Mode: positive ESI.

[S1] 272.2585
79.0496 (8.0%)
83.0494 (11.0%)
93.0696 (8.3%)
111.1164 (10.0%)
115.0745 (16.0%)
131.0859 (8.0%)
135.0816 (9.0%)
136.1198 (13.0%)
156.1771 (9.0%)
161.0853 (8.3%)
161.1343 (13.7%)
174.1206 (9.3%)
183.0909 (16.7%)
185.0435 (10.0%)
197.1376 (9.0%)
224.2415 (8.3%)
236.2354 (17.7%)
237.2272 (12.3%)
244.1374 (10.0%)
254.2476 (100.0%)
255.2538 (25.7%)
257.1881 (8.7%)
Ion formula C16H34NO2+; adduct and structure open. Retention 3.8 min.
Assigned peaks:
m/z 83.0494 C5H7O+
m/z 93.0696 C7H9+
m/z 111.1164 C8H15+
m/z 115.0745 C6H11O2+
m/z 236.2354 C16H30N+
m/z 254.2476 C16H32NO+

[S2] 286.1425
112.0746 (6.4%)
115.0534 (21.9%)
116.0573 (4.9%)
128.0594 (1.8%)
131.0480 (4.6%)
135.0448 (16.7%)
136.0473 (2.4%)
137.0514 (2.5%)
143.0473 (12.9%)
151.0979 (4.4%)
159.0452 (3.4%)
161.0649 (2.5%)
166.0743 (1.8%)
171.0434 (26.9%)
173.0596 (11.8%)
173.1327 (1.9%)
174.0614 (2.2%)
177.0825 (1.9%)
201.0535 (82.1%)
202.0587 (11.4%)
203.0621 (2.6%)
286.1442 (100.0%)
Ion formula C17H20NO3+; adduct and structure open. Likely class: Benzodioxoles. Retention 3.8 min.
Assigned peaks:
m/z 112.0746 C6H10NO+
m/z 115.0534 C9H7+
m/z 131.0480 C9H7O+
m/z 171.0434 C11H7O2+
m/z 173.0596 C11H9O2+
m/z 201.0535 C12H9O3+
m/z 286.1442 C17H20NO3+ precursor

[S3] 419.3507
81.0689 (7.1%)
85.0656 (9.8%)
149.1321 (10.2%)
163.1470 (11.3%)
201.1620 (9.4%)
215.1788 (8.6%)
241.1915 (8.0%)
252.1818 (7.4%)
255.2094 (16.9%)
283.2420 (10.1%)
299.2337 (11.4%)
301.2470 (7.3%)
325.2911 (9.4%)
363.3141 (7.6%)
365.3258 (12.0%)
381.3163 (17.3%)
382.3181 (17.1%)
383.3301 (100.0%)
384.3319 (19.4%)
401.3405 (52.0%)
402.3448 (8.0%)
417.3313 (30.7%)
Ion formula C27H47O3+; adduct and structure open. Retention 4.1 min.
Ranked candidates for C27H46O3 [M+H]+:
0.25 7alpha,25-dihydroxycholesterol, CC(CCCC(C)(C)O)C1CCC2C3C(O)C=C4CC(O)CCC4(C)C3CCC12C
0.06 CC(CCCC(C)(C)O)C1CCC2C(=CC=C3CC(O)C(C)C(O)C3)CCCC21C
0.05 Secosterol-B, CC(C)CCCC(C)C1CCC2C3C(CCC12C)C1(C)CCC(O)CC1(O)C3C=O
0.64 not listed
Assigned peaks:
m/z 81.0689 C6H9+
m/z 149.1321 C11H17+
m/z 163.1470 C12H19+
m/z 201.1620 C15H21+
m/z 215.1788 C16H23+
m/z 383.3301 C27H43O+
m/z 401.3405 C27H45O2+

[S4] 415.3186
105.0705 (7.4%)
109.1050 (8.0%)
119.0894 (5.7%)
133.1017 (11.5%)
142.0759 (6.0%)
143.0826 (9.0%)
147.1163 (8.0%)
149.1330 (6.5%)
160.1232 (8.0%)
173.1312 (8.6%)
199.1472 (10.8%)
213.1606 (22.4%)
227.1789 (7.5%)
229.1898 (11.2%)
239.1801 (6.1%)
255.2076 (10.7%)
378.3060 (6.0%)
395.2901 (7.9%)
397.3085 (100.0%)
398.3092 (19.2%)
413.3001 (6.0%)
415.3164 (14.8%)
Ion formula C27H43O3+; adduct and structure open. Retention 4.3 min.
Assigned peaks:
m/z 147.1163 C11H15+
m/z 173.1312 C13H17+
m/z 199.1472 C15H19+
m/z 227.1789 C17H23+
m/z 397.3085 C27H41O2+
m/z 415.3164 C27H43O3+ precursor

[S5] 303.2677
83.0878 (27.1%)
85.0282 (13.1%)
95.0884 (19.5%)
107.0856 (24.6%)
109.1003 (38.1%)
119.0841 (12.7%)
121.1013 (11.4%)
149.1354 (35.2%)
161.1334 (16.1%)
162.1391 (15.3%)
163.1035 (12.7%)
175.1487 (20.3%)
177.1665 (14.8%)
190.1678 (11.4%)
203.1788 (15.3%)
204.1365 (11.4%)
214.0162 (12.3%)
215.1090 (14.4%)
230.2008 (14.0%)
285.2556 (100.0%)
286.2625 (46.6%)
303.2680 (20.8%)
Ion formula C21H35O+; adduct and structure open. Retention 4.4 min.
Ranked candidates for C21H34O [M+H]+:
0.19 3beta-Hydroxypregn-5-ene, CCC1CCC2C3CC=C4CC(O)CCC4(C)C3CCC12C
0.07 CCC1CCC2C3CCC4CC(=O)CCC4(C)C3CCC12C
0.04 CCC1CCC2C3CC(O)C4=CCCCC4(C)C3CCC12C
0.70 not listed
Assigned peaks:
m/z 107.0856 C8H11+
m/z 109.1003 C8H13+
m/z 119.0841 C9H11+
m/z 121.1013 C9H13+
m/z 162.1391 C12H18+•
m/z 203.1788 C15H23+
m/z 230.2008 C17H26+•
m/z 285.2556 C21H33+
m/z 286.2625 C21H34+•
m/z 303.2680 C21H35O+ precursor

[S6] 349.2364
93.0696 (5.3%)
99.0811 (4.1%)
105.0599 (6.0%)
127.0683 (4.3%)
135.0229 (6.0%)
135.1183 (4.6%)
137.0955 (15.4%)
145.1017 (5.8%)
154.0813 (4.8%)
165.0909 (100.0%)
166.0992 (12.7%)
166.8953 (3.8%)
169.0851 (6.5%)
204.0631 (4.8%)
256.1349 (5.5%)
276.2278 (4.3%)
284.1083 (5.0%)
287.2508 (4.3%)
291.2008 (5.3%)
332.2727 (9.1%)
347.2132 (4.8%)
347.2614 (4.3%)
Ion formula C21H33O4+; adduct and structure open. Retention 4.6 min.
Ranked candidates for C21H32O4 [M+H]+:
0.29 7'-Carboxy-alpha-chromanol, Cc1c(C)c2c(c(C)c1O)CCC(C)(CCCC(C)CCC(=O)O)O2
0.71 not listed
Assigned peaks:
m/z 93.0696 C7H9+
m/z 137.0955 C9H13O+
m/z 165.0909 C10H13O2+
m/z 169.0851 C9H13O3+

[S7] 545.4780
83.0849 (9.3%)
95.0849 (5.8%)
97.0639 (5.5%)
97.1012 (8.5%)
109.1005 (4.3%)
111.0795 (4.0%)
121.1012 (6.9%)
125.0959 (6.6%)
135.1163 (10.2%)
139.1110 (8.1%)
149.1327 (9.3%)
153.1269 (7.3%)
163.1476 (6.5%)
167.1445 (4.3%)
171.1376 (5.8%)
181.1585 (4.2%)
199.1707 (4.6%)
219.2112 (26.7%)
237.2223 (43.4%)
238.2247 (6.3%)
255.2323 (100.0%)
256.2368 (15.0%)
Ion formula C32H65O6+; adduct and structure open. Likely class: Fatty Acyls. Retention 4.6 min.
Assigned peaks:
m/z 83.0849 C6H11+
m/z 95.0849 C7H11+
m/z 97.0639 C6H9O+
m/z 97.1012 C7H13+
m/z 109.1005 C8H13+
m/z 121.1012 C9H13+
m/z 125.0959 C8H13O+
m/z 135.1163 C10H15+
m/z 139.1110 C9H15O+
m/z 149.1327 C11H17+
m/z 153.1269 C10H17O+
m/z 163.1476 C12H19+
m/z 171.1376 C10H19O2+
m/z 181.1585 C12H21O+
m/z 219.2112 C16H27+
m/z 255.2323 C16H31O2+

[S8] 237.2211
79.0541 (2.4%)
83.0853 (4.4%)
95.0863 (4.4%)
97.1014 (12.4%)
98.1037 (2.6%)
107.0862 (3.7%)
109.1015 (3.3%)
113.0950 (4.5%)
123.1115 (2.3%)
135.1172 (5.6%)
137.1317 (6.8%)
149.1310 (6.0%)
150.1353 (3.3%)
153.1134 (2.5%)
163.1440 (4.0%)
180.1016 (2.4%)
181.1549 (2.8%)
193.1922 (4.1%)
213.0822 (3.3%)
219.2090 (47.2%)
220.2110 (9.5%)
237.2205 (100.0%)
Ion formula C16H29O+; adduct and structure open. Retention 4.7 min.
Assigned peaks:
m/z 79.0541 C6H7+
m/z 83.0853 C6H11+
m/z 97.1014 C7H13+
m/z 109.1015 C8H13+
m/z 113.0950 C7H13O+
m/z 135.1172 C10H15+
m/z 137.1317 C10H17+
m/z 149.1310 C11H17+
m/z 219.2090 C16H27+
m/z 237.2205 C16H29O+ precursor

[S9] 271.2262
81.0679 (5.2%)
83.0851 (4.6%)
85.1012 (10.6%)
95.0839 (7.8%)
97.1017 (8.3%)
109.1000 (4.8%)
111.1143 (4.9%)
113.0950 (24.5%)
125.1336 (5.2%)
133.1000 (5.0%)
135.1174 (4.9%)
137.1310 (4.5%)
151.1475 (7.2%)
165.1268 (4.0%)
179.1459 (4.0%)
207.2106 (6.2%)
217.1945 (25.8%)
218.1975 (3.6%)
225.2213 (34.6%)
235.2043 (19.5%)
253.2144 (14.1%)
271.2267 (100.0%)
Ion formula C16H31O3+; adduct and structure open. Retention 4.9 min.
Assigned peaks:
m/z 83.0851 C6H11+
m/z 85.1012 C6H13+
m/z 97.1017 C7H13+
m/z 109.1000 C8H13+
m/z 113.0950 C7H13O+
m/z 133.1000 C10H13+
m/z 137.1310 C10H17+
m/z 151.1475 C11H19+
m/z 207.2106 C15H27+
m/z 217.1945 C16H25+
m/z 225.2213 C15H29O+
m/z 235.2043 C16H27O+
m/z 253.2144 C16H29O2+
m/z 271.2267 C16H31O3+ precursor

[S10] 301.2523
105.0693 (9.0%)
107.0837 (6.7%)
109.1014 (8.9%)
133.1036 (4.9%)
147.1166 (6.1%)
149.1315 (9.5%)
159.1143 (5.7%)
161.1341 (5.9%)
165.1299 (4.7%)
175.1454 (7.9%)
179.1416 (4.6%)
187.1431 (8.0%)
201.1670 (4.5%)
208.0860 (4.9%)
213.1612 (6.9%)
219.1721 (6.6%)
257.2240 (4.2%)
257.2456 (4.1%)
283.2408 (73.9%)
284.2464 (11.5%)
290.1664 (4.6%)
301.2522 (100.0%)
Ion formula C21H33O+; adduct and structure open. Retention 4.9 min.
Ranked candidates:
0.25 3alpha-hydroxy-5alpha-pregnan-20-one, CC(=O)C1CCC2C3CCC4CC(O)CCC4(C)C3CCC12C as [M+H-H2O]+
0.16 C=CC1CCC2C3CC=C4CC(O)CCC4(C)C3CCC12C as [M+H]+
0.15 5alpha-Pregn-2-en-20-one, CC(=O)C1CCC2C3CCC4CC=CCC4(C)C3CCC12C as [M+H]+
0.44 not listed
Assigned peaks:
m/z 105.0693 C8H9+
m/z 109.1014 C8H13+
m/z 147.1166 C11H15+
m/z 149.1315 C11H17+
m/z 179.1416 C12H19O+
m/z 219.1721 C15H23O+
m/z 257.2240 C19H29+
m/z 283.2408 C21H31+
m/z 301.2522 C21H33O+ precursor

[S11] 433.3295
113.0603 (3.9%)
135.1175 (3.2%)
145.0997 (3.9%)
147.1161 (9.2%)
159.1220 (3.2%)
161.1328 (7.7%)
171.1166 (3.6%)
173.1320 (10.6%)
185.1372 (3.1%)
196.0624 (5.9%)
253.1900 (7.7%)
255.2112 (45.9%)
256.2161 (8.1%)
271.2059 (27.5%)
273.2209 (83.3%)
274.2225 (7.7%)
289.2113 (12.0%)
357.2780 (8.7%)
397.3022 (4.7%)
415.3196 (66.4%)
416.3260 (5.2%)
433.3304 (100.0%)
Ion formula C27H45O4+; adduct and structure open. Retention 5.3 min.
Assigned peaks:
m/z 145.0997 C11H13+
m/z 147.1161 C11H15+
m/z 171.1166 C13H15+
m/z 173.1320 C13H17+
m/z 255.2112 C19H27+
m/z 271.2059 C19H27O+
m/z 273.2209 C19H29O+
m/z 357.2780 C24H37O2+
m/z 415.3196 C27H43O3+
m/z 433.3304 C27H45O4+ precursor

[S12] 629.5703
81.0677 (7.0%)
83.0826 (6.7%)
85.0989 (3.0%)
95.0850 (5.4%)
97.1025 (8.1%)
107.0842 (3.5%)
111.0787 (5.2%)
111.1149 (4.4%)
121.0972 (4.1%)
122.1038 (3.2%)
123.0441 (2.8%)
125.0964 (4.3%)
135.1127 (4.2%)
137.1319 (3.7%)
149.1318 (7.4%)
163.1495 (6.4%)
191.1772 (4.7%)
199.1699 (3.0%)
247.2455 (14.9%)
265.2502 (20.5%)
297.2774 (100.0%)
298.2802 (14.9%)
Ion formula C38H77O6+; adduct and structure open. Likely class: Fatty Acyls. Retention 6.5 min.
Assigned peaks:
m/z 95.0850 C7H11+
m/z 125.0964 C8H13O+
m/z 149.1318 C11H17+
m/z 265.2502 C18H33O+
m/z 297.2774 C19H37O2+

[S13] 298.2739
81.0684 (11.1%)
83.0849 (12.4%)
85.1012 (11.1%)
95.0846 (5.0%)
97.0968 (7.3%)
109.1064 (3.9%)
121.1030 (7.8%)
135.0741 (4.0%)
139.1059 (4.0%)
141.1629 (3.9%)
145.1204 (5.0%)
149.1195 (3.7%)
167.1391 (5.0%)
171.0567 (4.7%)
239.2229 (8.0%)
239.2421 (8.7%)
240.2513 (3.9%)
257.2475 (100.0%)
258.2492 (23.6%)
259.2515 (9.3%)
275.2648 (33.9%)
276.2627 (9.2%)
Ion formula C18H36NO2+; adduct and structure open. Retention 6.8 min.
Assigned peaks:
m/z 83.0849 C6H11+
m/z 85.1012 C6H13+
m/z 95.0846 C7H11+
m/z 257.2475 C16H33O2+

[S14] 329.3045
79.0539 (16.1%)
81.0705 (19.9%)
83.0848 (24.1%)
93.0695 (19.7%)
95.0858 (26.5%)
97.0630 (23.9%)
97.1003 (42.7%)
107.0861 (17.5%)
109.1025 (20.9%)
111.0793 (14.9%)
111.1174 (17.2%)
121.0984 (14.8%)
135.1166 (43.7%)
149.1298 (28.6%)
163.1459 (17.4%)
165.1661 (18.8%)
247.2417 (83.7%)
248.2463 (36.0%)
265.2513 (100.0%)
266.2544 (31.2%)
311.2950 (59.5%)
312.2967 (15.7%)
Level 3: related to MG 18:1, with -CO (-27.9949 Da). So [M+H]+ of C20H40O3. Treat the relationship as a lead only. Retention 6.9 min.
Assigned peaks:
m/z 81.0705 C6H9+
m/z 83.0848 C6H11+
m/z 93.0695 C7H9+
m/z 95.0858 C7H11+
m/z 97.1003 C7H13+
m/z 107.0861 C8H11+
m/z 111.0793 C7H11O+
m/z 135.1166 C10H15+
m/z 247.2417 C18H31+
m/z 265.2513 C18H33O+
m/z 311.2950 C20H39O2+

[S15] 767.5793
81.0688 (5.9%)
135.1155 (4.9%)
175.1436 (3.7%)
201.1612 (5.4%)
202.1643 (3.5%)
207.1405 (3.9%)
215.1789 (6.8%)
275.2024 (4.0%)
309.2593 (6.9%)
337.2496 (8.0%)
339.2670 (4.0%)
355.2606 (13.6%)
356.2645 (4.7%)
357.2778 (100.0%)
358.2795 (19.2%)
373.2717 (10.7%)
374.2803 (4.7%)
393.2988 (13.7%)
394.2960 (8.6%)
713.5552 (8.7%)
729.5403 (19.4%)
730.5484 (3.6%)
Likely formula C48H78O7 ([M+H]+, ion C48H79O7+). Likely class: Steroids and steroid derivatives. Retention 7.1 min.
Assigned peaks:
m/z 81.0688 C6H9+
m/z 135.1155 C10H15+
m/z 215.1789 C16H23+
m/z 337.2496 C24H33O+
m/z 339.2670 C24H35O+
m/z 355.2606 C24H35O2+
m/z 357.2778 C24H37O2+
m/z 373.2717 C24H37O3+
m/z 393.2988 C24H41O4+

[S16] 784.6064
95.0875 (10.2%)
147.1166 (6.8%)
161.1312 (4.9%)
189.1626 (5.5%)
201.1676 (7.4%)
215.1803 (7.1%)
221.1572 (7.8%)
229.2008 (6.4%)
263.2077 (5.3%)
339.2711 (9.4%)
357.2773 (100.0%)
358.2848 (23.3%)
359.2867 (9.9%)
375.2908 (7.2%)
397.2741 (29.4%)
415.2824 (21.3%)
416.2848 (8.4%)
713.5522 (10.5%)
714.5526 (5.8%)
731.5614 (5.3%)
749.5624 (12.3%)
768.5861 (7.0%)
Ion formula C48H82NO7+; adduct and structure open. Likely class: Steroids and steroid derivatives. Retention 7.5 min.
Assigned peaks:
m/z 147.1166 C11H15+
m/z 161.1312 C12H17+
m/z 189.1626 C14H21+
m/z 357.2773 C24H37O2+
m/z 358.2848 C24H38O2+•
m/z 415.2824 C26H39O4+
m/z 713.5522 C44H75NO6+•
m/z 731.5614 C48H75O5+

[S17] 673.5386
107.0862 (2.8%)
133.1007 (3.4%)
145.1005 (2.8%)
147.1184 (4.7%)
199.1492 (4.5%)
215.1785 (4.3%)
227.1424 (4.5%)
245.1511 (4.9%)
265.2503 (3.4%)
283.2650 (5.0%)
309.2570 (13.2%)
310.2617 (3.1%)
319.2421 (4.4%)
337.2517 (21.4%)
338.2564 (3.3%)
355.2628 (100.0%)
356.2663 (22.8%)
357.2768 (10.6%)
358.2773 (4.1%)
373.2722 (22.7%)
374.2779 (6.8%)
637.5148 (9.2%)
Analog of *OC1CCC2(C)C(C1)CC(O)C1C2CC(O)C2(C)C(C(C)CCC(=O)O)CCC12 with * = one 15:1 acyl chain; mass difference +42.0470, +C3H6. That gives C42H72O6 ([M+H]+). The link is tentative. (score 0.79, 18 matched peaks). Retention 8.2 min.
Assigned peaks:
m/z 145.1005 C11H13+
m/z 215.1785 C16H23+
m/z 227.1424 C16H19O+
m/z 245.1511 C16H21O2+
m/z 265.2503 C18H33O+
m/z 319.2421 C24H31+
m/z 337.2517 C24H33O+
m/z 355.2628 C24H35O2+
m/z 373.2722 C24H37O3+
m/z 637.5148 C42H69O4+

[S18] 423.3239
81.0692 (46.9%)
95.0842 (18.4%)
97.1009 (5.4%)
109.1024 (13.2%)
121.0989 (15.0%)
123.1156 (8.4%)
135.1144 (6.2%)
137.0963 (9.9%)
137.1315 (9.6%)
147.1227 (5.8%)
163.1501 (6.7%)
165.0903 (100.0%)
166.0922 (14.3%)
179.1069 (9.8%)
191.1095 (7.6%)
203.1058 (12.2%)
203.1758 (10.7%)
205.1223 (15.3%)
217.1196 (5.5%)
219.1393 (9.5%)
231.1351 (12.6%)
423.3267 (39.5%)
Ion formula C29H43O2+; adduct and structure open. Retention 8.2 min.
Ranked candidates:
0.30 Vatiquinone, CC(C)=CCCC(C)=CCCC(C)=CCCC(C)(O)CCC1=C(C)C(=O)C(C)=C(C)C1=O as [M+H-H2O]+
0.10 CC(C)=CCCC(C)=CC=CC(C)=CCCC1(C)CCc2c(C)c(O)c(C)c(C)c2O1 as [M+H]+
0.60 not listed
Assigned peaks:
m/z 81.0692 C6H9+
m/z 95.0842 C7H11+
m/z 97.1009 C7H13+
m/z 123.1156 C9H15+
m/z 137.0963 C9H13O+
m/z 137.1315 C10H17+
m/z 165.0903 C10H13O2+
m/z 179.1069 C11H15O2+
m/z 203.1058 C13H15O2+
m/z 205.1223 C13H17O2+
m/z 423.3267 C29H43O2+ precursor

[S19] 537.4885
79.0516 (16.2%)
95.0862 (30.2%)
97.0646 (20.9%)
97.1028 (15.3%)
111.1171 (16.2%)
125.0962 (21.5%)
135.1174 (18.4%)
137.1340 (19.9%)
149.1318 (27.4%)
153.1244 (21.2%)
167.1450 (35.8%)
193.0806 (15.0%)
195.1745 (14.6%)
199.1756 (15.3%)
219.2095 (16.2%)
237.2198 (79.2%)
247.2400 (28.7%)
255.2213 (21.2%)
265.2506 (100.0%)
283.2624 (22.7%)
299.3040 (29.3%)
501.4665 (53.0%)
Ion formula C34H65O4+; adduct and structure open. Likely class: Fatty Acyls. Retention 9.8 min.
Assigned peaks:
m/z 97.0646 C6H9O+
m/z 111.1171 C8H15+
m/z 125.0962 C8H13O+
m/z 149.1318 C11H17+
m/z 195.1745 C13H23O+
m/z 219.2095 C16H27+
m/z 237.2198 C16H29O+
m/z 247.2400 C18H31+
m/z 265.2506 C18H33O+
m/z 283.2624 C18H35O2+
m/z 501.4665 C34H61O2+

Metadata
Organism: Homo sapiens
MS platform: maXis
Material: feces
Method: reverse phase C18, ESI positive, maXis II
Extract: methanol-water (1:1)
Clinical group: healthy
Data set: twin study
Keywords: fecal, NAFLD, twins
Repository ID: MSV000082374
